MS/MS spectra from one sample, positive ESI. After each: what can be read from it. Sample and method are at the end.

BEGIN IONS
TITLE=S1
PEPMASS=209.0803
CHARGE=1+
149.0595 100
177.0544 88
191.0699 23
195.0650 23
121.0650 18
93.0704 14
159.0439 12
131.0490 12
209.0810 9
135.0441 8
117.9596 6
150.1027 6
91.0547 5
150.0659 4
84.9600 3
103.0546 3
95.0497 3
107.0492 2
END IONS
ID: Peaks explained: 195.0650 C10H11O4+, 191.0699 C11H11O3+, 177.0544 C10H9O3+, 149.0595 C9H9O2+. Composition C11H13O4+; not identified further. RT 593 s.

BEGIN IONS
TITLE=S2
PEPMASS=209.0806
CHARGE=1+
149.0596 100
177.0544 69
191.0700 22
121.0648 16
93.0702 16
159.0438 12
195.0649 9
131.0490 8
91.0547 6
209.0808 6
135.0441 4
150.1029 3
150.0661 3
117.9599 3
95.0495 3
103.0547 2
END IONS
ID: Main product ions: 191.0700 C11H11O3+, 177.0544 C10H9O3+, 149.0596 C9H9O2+. Composition C11H13O4+; not identified further. RT 599 s.

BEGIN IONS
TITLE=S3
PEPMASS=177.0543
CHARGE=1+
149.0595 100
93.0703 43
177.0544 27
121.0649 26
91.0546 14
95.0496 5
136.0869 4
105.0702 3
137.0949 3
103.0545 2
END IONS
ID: Fragment formulas: 149.0595 C9H9O2+, 121.0649 C8H9O+, 95.0496 C6H7O+, 93.0703 C7H9+, 91.0546 C7H7+. Composition C10H9O3+; not identified further. Class: Benzofurans. Co-elutes with S2, which gives this ion as a fragment: possibly formed in the source. RT 600 s.

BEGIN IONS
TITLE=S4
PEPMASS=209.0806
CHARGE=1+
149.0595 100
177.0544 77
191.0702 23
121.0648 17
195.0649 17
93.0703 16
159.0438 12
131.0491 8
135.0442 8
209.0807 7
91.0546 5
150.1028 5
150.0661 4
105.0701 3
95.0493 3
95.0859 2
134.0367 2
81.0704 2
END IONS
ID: Assigned ions: 191.0702 C11H11O3+, 177.0544 C10H9O3+, 149.0595 C9H9O2+. Composition C11H13O4+; not identified further. RT 610 s.

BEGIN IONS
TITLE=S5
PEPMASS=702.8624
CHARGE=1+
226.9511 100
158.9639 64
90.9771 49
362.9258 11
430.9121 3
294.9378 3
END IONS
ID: Not annotated. RT 610 s.

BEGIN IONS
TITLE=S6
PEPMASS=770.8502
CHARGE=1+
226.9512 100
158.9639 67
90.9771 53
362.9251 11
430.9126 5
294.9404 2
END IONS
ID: No confident match or formula. RT 613 s.

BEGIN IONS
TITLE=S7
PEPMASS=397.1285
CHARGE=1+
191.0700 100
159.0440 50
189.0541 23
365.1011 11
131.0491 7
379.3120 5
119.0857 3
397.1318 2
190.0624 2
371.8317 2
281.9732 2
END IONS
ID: Composition C22H21O7+; not identified further. RT 614 s.

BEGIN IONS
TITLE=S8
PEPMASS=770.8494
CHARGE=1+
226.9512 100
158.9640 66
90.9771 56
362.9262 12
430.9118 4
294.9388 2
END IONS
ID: Unknown. RT 619 s.

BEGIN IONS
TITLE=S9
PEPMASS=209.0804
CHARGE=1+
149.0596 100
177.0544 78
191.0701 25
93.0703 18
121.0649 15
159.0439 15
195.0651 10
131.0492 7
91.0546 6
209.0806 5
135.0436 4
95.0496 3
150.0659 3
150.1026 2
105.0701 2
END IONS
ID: Assigned ions: 191.0701 C11H11O3+, 177.0544 C10H9O3+, 159.0439 C10H7O2+, 149.0596 C9H9O2+, 121.0649 C8H9O+, 93.0703 C7H9+. Composition C11H13O4+; not identified further. RT 619 s.

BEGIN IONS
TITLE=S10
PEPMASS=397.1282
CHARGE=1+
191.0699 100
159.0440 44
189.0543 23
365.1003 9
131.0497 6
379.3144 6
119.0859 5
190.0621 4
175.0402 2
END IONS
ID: Fragment formulas: 191.0699 C11H11O3+, 189.0543 C11H9O3+, 159.0440 C10H7O2+. Composition C22H21O7+; not identified further. RT 620 s.

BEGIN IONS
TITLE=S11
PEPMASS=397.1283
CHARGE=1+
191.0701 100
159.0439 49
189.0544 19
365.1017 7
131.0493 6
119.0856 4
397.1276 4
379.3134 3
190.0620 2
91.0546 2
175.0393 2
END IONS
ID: Fragment formulas: 365.1017 C21H17O6+, 191.0701 C11H11O3+, 189.0544 C11H9O3+, 159.0439 C10H7O2+. Composition C22H21O7+; not identified further. RT 625 s.

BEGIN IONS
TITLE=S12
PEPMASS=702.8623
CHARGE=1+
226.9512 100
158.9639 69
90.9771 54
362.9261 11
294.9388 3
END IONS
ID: Unknown. RT 627 s.

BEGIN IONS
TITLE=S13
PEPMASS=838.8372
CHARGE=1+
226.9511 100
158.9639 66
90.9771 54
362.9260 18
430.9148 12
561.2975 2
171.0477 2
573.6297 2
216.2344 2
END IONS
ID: Unassigned. RT 628 s.

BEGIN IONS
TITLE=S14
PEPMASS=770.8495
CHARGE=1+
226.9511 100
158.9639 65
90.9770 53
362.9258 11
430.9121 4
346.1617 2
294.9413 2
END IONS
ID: Unknown. RT 640 s.

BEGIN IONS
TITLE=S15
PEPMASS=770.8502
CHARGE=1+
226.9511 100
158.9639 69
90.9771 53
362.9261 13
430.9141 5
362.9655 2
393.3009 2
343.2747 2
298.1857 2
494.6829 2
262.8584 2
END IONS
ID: Unknown. RT 646 s.

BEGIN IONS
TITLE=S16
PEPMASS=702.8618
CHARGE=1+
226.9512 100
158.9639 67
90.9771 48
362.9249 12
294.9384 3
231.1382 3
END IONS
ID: Unknown. RT 648 s.

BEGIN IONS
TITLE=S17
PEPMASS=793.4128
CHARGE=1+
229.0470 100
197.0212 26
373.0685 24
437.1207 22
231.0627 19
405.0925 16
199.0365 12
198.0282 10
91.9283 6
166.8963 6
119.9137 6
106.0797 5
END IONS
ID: Unassigned. RT 649 s.

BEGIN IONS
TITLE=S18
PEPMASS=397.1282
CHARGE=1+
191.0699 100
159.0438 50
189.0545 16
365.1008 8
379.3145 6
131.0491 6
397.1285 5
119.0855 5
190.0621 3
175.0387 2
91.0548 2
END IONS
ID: Peaks explained: 191.0699 C11H11O3+, 189.0545 C11H9O3+, 159.0438 C10H7O2+. Composition C22H21O7+; not identified further. RT 650 s.

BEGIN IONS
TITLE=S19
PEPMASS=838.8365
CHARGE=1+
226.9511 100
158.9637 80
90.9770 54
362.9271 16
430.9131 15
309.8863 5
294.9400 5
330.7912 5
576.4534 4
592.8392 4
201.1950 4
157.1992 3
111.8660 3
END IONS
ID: No confident match or formula. RT 650 s.

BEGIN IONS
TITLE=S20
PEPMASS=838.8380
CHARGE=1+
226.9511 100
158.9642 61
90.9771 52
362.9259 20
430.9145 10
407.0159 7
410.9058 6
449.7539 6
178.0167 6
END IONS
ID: No confident match or formula. RT 660 s.

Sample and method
Organism or sample type: Stachytarpheta cayennensis
Mass spectrometer: Q Exactive
Sample metadata: extract: methanol-water (4:1); method: C18 reverse phase, positive mode, Q Exactive; material: plant; latitude and longitude as deposited: 21.59 N, 157.96 W
Study: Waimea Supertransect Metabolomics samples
